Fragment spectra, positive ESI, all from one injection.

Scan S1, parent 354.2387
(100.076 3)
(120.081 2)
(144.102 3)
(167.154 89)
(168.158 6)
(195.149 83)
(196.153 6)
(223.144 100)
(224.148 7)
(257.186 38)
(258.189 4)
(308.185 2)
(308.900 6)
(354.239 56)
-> Likely formula C18H31N3O4 ([M+H]+, ion C18H32N3O4+). Class: Carboxylic acids and derivatives. tR 222 s.
Fragment ions: 354.239 C18H32N3O4+ (precursor) | 257.186 C13H25N2O3+ | 223.144 C12H19N2O2+ | 195.149 C11H19N2O+ | 167.154 C10H19N2+

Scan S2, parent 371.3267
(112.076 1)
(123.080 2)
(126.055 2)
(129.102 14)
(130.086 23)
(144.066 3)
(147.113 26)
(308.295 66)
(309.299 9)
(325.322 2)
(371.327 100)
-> Ion formula C21H43N2O3+; adduct and structure open. Class: Carboxylic acids and derivatives. tR 400 s.
Fragment ions: 371.327 C21H43N2O3+ (precursor) | 308.295 C20H38NO+ | 147.113 C6H15N2O2+ | 144.066 C6H10NO3+ | 130.086 C6H12NO2+ | 129.102 C6H13N2O+

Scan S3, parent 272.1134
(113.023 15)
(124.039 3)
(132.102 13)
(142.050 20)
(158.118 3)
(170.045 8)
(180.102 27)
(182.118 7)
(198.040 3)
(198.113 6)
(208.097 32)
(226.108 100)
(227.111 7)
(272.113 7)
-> Ion formula C12H18NO6+; adduct and structure open. Class: Carboxylic acids and derivatives. tR 192 s.
Fragment ions: 272.113 C12H18NO6+ (precursor) | 226.108 C11H16NO4+ | 208.097 C11H14NO3+ | 198.113 C10H16NO3+ | 182.118 C10H16NO2+ | 180.102 C10H14NO2+ | 170.045 C7H8NO4+ | 142.050 C6H8NO3+ | 132.102 C6H14NO2+ | 113.023 C5H5O3+

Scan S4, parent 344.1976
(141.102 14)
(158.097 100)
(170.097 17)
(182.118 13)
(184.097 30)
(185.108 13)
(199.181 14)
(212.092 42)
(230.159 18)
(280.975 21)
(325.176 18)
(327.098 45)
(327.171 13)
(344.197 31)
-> Likely formula C19H25N3O3 ([M+H]+, ion C19H26N3O3+). tR 191 s.
Fragment ions: 344.197 C19H26N3O3+ (precursor) | 327.171 C19H23N2O3+ | 185.108 C12H13N2+ | 184.097 C9H14NO3+ | 182.118 C10H16NO2+ | 170.097 C12H12N+ | 158.097 C11H12N+ | 141.102 C7H13N2O+

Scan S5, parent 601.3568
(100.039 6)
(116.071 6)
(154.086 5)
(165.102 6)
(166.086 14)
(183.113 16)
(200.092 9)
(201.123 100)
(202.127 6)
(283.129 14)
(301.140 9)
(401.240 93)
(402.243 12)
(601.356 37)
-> deferrioxamine E, C27H48N6O9, [M+H]+, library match (level 2). SMILES O=C1CCC(=O)N(O)CCCCCNC(=O)CCC(=O)N(O)CCCCCNC(=O)CCC(=O)N(O)CCCCCN1. Class: Phenylpropanoids and polyketides / Macrolactams. tR 185 s.
Fragment ions: 601.356 C27H49N6O9+ (precursor) | 401.240 C18H33N4O6+ | 283.129 C13H19N2O5+ | 183.113 C9H15N2O2+ | 166.086 C9H12NO2+ | 165.102 C9H13N2O+ | 154.086 C8H12NO2+ | 100.039 C4H6NO2+

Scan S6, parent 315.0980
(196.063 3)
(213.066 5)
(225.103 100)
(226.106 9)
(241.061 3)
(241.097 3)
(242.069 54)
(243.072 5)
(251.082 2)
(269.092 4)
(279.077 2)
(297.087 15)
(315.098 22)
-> Likely formula C16H14N2O5 ([M+H]+, ion C16H15N2O5+). tR 235 s.
Fragment ions: 315.098 C16H15N2O5+ (precursor) | 297.087 C16H13N2O4+ | 242.069 C13H10N2O3+• | 225.103 C14H13N2O+ | 213.066 C12H9N2O2+

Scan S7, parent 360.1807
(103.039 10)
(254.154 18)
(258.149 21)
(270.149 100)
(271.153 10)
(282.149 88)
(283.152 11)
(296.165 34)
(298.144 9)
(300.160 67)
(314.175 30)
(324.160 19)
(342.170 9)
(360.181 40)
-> Likely formula C20H25NO5 ([M+H]+, ion C20H26NO5+). tR 255 s.
Fragment ions: 360.181 C20H26NO5+ (precursor) | 342.170 C20H24NO4+ | 324.160 C20H22NO3+ | 314.175 C19H24NO3+ | 300.160 C18H22NO3+ | 298.144 C18H20NO3+ | 296.165 C19H22NO2+ | 282.149 C18H20NO2+ | 270.149 C17H20NO2+ | 258.149 C16H20NO2+ | 254.154 C17H20NO+ | 103.039 C4H7O3+

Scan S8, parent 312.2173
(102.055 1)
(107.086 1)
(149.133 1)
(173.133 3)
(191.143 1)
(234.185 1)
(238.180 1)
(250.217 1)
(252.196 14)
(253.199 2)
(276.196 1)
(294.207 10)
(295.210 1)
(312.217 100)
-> Ion formula C17H30NO4+; adduct and structure open. tR 191 s.
Possible structures for C17H29NO4 [M+H]+ (probability): COCCC(=O)NCC1C=C(C)C(CC(=O)O)CC1C(C)C (0.11) | something else (0.89)
Fragment ions: 312.217 C17H30NO4+ (precursor) | 294.207 C17H28NO3+ | 276.196 C17H26NO2+ | 252.196 C15H26NO2+ | 250.217 C16H28NO+ | 238.180 C14H24NO2+ | 234.185 C15H24NO+ | 191.143 C13H19O+ | 149.133 C11H17+ | 107.086 C8H11+ | 102.055 C4H8NO2+

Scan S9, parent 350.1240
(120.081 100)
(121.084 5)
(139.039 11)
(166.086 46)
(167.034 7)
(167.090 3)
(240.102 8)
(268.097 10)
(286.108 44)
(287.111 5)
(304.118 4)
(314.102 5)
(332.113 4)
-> Likely formula C17H19NO7 ([M+H]+, ion C17H20NO7+). Class: Carboxylic acids and derivatives. tR 196 s.
Fragment ions: 332.113 C17H18NO6+ | 314.102 C17H16NO5+ | 286.108 C16H16NO4+ | 268.097 C16H14NO3+ | 240.102 C15H14NO2+ | 167.034 C8H7O4+ | 166.086 C9H12NO2+ | 139.039 C7H7O3+ | 120.081 C8H10N+

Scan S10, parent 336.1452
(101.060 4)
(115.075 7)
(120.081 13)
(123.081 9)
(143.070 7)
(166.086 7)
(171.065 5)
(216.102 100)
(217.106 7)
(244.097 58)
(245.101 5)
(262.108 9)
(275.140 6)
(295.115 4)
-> Ion formula C17H22NO6+; adduct and structure open. tR 190 s.
Fragment ions: 262.108 C14H16NO4+ | 244.097 C14H14NO3+ | 216.102 C13H14NO2+ | 171.065 C8H11O4+ | 166.086 C9H12NO2+ | 143.070 C7H11O3+ | 123.081 C8H11O+ | 120.081 C8H10N+ | 115.075 C6H11O2+

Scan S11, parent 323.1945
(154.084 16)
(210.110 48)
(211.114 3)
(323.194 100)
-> Likely formula C15H28N2O4 ([M+Na]+, ion C15H28N2NaO4+). tR 248 s.
Fragment ions: 323.194 C15H28N2NaO4+ (precursor) | 210.110 C9H17NNaO3+ | 154.084 C6H13NNaO2+

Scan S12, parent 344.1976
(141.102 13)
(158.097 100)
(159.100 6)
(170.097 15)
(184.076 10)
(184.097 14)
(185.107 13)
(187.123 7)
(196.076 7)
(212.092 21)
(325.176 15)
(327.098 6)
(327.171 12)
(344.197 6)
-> Likely formula C19H25N3O3 ([M+H]+, ion C19H26N3O3+). Class: Carboxylic acids and derivatives. tR 198 s.
Possible structures for C19H25N3O3 [M+H]+ (probability): CCC(C)C(NC(=O)C1Cc2c([nH]c3ccccc23)C(C)N1)C(=O)O (in silico) (0.11) | CC(C)CC(NC(=O)C1Cc2c([nH]c3ccccc23)C(C)N1)C(=O)O (in silico) (0.03) | something else (0.86)
Fragment ions: 344.197 C19H26N3O3+ (precursor) | 327.171 C19H23N2O3+ | 196.076 C13H10NO+ | 187.123 C12H15N2+ | 185.107 C12H13N2+ | 184.097 C9H14NO3+ | 184.076 C12H10NO+ | 170.097 C12H12N+ | 158.097 C11H12N+ | 141.102 C7H13N2O+

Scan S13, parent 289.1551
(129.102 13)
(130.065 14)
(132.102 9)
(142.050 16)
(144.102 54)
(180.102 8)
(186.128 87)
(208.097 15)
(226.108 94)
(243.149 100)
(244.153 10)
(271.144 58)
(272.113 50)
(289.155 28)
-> Likely formula C16H20N2O3 ([M+H]+, ion C16H21N2O3+). Class: Carboxylic acids and derivatives. tR 193 s.
Fragment ions: 289.155 C16H21N2O3+ (precursor) | 271.144 C16H19N2O2+ | 243.149 C15H19N2O+ | 208.097 C11H14NO3+ | 186.128 C13H16N+ | 180.102 C10H14NO2+ | 144.102 C7H14NO2+ | 142.050 C6H8NO3+ | 132.102 C6H14NO2+ | 130.065 C9H8N+ | 129.102 C6H13N2O+

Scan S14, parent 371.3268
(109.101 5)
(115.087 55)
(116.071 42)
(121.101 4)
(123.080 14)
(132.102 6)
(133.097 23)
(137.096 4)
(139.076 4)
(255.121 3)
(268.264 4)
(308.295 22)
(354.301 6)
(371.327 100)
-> Ion formula C21H43N2O3+; adduct and structure open. Class: Carboxylic acids and derivatives. tR 420 s.
Fragment ions: 371.327 C21H43N2O3+ (precursor) | 354.301 C21H40NO3+ | 308.295 C20H38NO+ | 268.264 C17H34NO+ | 139.076 C8H11O2+ | 137.096 C9H13O+ | 133.097 C5H13N2O2+ | 132.102 C6H14NO2+ | 123.080 C8H11O+ | 121.101 C9H13+ | 116.071 C5H10NO2+ | 115.087 C5H11N2O+ | 109.101 C8H13+

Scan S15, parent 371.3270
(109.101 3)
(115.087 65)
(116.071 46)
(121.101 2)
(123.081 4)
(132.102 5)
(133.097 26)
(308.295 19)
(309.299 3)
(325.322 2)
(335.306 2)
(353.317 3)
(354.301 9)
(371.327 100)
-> Ion formula C21H43N2O3+; adduct and structure open. Class: Carboxylic acids and derivatives. tR 415 s.
Fragment ions: 371.327 C21H43N2O3+ (precursor) | 354.301 C21H40NO3+ | 308.295 C20H38NO+ | 133.097 C5H13N2O2+ | 132.102 C6H14NO2+ | 123.081 C8H11O+ | 116.071 C5H10NO2+ | 115.087 C5H11N2O+ | 109.101 C8H13+

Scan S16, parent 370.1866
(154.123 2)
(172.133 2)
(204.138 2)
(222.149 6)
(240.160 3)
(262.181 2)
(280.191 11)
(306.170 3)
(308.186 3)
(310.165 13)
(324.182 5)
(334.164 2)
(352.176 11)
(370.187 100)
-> Likely formula C18H27NO7 ([M+H]+, ion C18H28NO7+). tR 187 s.
Fragment ions: 370.187 C18H28NO7+ (precursor) | 352.176 C18H26NO6+ | 334.164 C18H24NO5+ | 324.182 C17H26NO5+ | 310.165 C16H24NO5+ | 308.186 C17H26NO4+ | 306.170 C17H24NO4+ | 280.191 C16H26NO3+ | 262.181 C16H24NO2+ | 240.160 C13H22NO3+ | 222.149 C13H20NO2+ | 204.138 C13H18NO+ | 172.133 C9H18NO2+ | 154.123 C9H16NO+

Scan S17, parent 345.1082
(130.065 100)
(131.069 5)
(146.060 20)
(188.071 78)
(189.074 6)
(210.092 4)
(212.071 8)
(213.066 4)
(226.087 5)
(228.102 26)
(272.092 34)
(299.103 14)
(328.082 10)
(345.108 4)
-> Likely formula C17H16N2O6 ([M+H]+, ion C17H17N2O6+). tR 260 s.
Fragment ions: 345.108 C17H17N2O6+ (precursor) | 328.082 C17H14NO6+ | 299.103 C16H15N2O4+ | 272.092 C15H14NO4+ | 228.102 C14H14NO2+ | 226.087 C14H12NO2+ | 213.066 C12H9N2O2+ | 212.071 C13H10NO2+ | 210.092 C14H12NO+ | 188.071 C11H10NO2+ | 146.060 C9H8NO+ | 130.065 C9H8N+

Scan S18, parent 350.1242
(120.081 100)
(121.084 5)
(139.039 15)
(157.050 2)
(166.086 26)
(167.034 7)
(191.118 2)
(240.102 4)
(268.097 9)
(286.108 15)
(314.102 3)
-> Likely formula C17H19NO7 ([M+H]+, ion C17H20NO7+). Class: Carboxylic acids and derivatives. tR 185 s.
Fragment ions: 286.108 C16H16NO4+ | 268.097 C16H14NO3+ | 240.102 C15H14NO2+ | 167.034 C8H7O4+ | 166.086 C9H12NO2+ | 139.039 C7H7O3+ | 120.081 C8H10N+

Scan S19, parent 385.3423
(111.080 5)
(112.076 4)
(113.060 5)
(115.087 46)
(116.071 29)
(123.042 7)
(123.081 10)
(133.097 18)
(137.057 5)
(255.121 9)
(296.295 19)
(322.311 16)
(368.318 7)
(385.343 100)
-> Likely formula C22H44N2O3 ([M+H]+, ion C22H45N2O3+). Class: Carboxylic acids and derivatives. tR 429 s.
Fragment ions: 385.343 C22H45N2O3+ (precursor) | 368.318 C22H42NO3+ | 322.311 C21H40NO+ | 296.295 C19H38NO+ | 133.097 C5H13N2O2+ | 123.081 C8H11O+ | 116.071 C5H10NO2+ | 115.087 C5H11N2O+ | 113.060 C6H9O2+ | 112.076 C6H10NO+ | 111.080 C7H11O+

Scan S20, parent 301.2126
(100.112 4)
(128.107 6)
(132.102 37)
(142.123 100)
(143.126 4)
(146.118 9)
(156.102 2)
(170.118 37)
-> Likely formula C15H28N2O4 ([M+H]+, ion C15H29N2O4+). Class: Carboxylic acids and derivatives. tR 242 s.
Fragment ions: 170.118 C9H16NO2+ | 146.118 C7H16NO2+ | 142.123 C8H16NO+ | 132.102 C6H14NO2+ | 128.107 C7H14NO+ | 100.112 C6H14N+

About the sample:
Species: Streptomyces sp. BK340
Instrument: Q Exactive
Method: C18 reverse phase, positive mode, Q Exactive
Material: culture supernatant
Medium: R2A
Strain: Streptomyces sp. BK340
Extract: methanol-water (1:1)
Project: Populus trees 153 microbial isolates
MassIVE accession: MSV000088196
